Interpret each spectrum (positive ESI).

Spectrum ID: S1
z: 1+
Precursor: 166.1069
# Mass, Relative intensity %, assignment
56.0498, 12.35, 
57.0338, 26.07, C3H5O+
74.0236, 49.07, 
75.0263, 14.17, 
75.0440, 30.18, C3H7O2+
83.0491, 2.44, 
87.0440, 11.84, C4H7O2+
93.0546, 3.50, 
101.0598, 3.89, 
102.0548, 8.12, 
131.0703, 35.30, C6H11O3+
149.0267, 11.07, 
149.0808, 100.00, C6H13O4+
166.1075, 2.89, C6H16NO4+ (precursor)
-> The ion is C6H16NO4+. Observed at 1.0 min.

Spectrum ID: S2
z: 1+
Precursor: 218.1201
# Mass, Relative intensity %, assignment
70.0652, 5.11, C4H8N+
79.0541, 5.74, C6H7+
81.0004, 90.62, CH5O2S+
81.0697, 6.77, C6H9+
82.0652, 6.81, C5H8N+
93.0698, 21.07, C7H9+
96.0808, 6.23, C6H10N+
116.0706, 10.78, C5H10NO2+
121.1011, 12.24, C9H13+
138.1276, 52.39, C9H16N+
149.0120, 13.60, 
172.0605, 8.81, 
177.0068, 11.16, 
218.1209, 100.00, C10H20NO2S+ (precursor)
-> Likely formula C10H19NO2S ([M+H]+, ion C10H20NO2S+). Class: Sulfonyls. Observed at 0.9 min.
Ranked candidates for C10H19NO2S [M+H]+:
9-methylsulfonylnonanenitrile, CS(=O)(=O)CCCCCCCCC#N 0.46
something else 0.54

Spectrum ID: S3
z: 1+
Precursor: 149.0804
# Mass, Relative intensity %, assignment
56.0498, 18.10, 
57.0338, 100.00, C3H5O+
74.0058, 27.05, 
75.0440, 73.78, C3H7O2+
84.0443, 11.93, 
87.0440, 29.74, C4H7O2+
102.0549, 11.98, 
104.0528, 25.63, 
112.0280, 39.97, 
120.0113, 30.30, 
121.0335, 14.67, 
131.0703, 17.05, C6H11O3+
133.0317, 17.24, 
149.0811, 19.52, C6H13O4+ (precursor)
-> The ion is C6H13O4+. Observed at 0.8 min.

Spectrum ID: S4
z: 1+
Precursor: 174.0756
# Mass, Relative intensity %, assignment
57.0338, 17.95, C3H5O+
71.0491, 30.56, C4H7O+
84.0443, 20.27, C4H6NO+
98.9841, 21.84, 
99.0440, 49.85, C5H7O2+
114.0549, 70.63, C5H8NO2+
128.0704, 63.74, C6H10NO2+
128.1069, 66.54, 
132.0654, 48.90, C5H10NO3+
133.0344, 39.29, 
156.0501, 33.03, 
156.0649, 100.00, C7H10NO3+
156.1016, 36.20, 
174.0756, 95.05, C7H12NO4+ (precursor)
-> The ion is C7H12NO4+. Observed at 0.9 min.

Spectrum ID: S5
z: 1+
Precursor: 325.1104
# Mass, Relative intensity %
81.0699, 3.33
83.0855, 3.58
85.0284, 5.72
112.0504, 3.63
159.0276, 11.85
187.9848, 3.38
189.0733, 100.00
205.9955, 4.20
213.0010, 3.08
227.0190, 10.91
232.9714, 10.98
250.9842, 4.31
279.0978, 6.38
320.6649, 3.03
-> Not annotated. Observed at 0.8 min.

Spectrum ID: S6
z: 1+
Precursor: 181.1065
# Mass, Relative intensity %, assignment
57.0338, 62.89, C3H5O+
59.0493, 45.53, C3H7O+
71.0492, 84.72, C4H7O+
75.0440, 47.46, C3H7O2+
83.0491, 8.11, C5H7O+
87.0440, 11.96, C4H7O2+
89.0596, 100.00, C4H9O2+
93.0545, 7.04, C3H9O3+
107.0700, 8.56, C4H11O3+
112.0282, 6.80, 
121.1011, 8.53, 
131.0703, 10.45, C6H11O3+
135.0800, 8.39, 
140.0414, 10.87, 
-> Likely formula C7H16O5 ([M+H]+, ion C7H17O5+). Observed at 0.8 min.
Ranked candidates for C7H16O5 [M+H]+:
3-(2-hydroxy-3-methoxypropoxy)propane-1,2-diol, COCC(O)COCC(O)CO 0.11
3-[(2S)-3-hydroxy-2-methoxypropoxy]propane-1,2-diol, COC(CO)COCC(O)CO 0.08
COCC(CO)OC(CO)CO (in silico) 0.03
something else 0.78

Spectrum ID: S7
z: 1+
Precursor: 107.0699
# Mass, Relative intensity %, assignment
56.9650, 3.64, 
57.0338, 45.63, C3H5O+
59.0494, 100.00, C3H7O+
60.0446, 2.14, 
70.0651, 2.03, 
71.0492, 32.01, C4H7O+
75.0096, 1.88, 
75.0440, 3.76, 
79.0542, 3.89, 
84.0149, 8.67, 
88.0757, 2.48, 
89.0596, 6.29, C4H9O2+
91.0542, 1.61, 
93.0202, 4.12, 
-> Likely formula C4H10O3 ([M+H]+, ion C4H11O3+). Class: Organooxygen compounds. Observed at 1.0 min.
Ranked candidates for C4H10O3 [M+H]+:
1-Deoxy-threitol, CC(O)C(O)CO 0.44
1,2,4-Butanetriol, OCCC(O)CO 0.07
2-(hydroxymethyl)propane-1,3-diol, OCC(CO)CO 0.03
something else 0.46

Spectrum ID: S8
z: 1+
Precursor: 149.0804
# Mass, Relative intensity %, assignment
55.0546, 2.72, C4H7+
57.0338, 100.00, C3H5O+
59.0494, 18.55, C3H7O+
73.0284, 4.65, C3H5O2+
75.0440, 63.62, C3H7O2+
83.0492, 6.93, C5H7O+
87.0440, 45.29, C4H7O2+
89.0597, 2.66, C4H9O2+
101.0597, 12.29, C5H9O2+
112.0280, 4.01, 
119.0704, 1.33, C5H11O3+
131.0021, 1.37, 
131.0703, 39.60, C6H11O3+
149.0809, 28.66, C6H13O4+ (precursor)
-> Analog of Ethylene glycol diglycidyl ether (C(COCC1CO1)OCC1CO1); mass difference -26.0157, -C2H2. Ion C6H13O4+, neutral C6H12O4. Likely change: C2H2 fewer. The link is tentative. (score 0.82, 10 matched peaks). Observed at 1.0 min.

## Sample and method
Source: Mandrillus sphinx
Acquired on: Q Exactive
Preparation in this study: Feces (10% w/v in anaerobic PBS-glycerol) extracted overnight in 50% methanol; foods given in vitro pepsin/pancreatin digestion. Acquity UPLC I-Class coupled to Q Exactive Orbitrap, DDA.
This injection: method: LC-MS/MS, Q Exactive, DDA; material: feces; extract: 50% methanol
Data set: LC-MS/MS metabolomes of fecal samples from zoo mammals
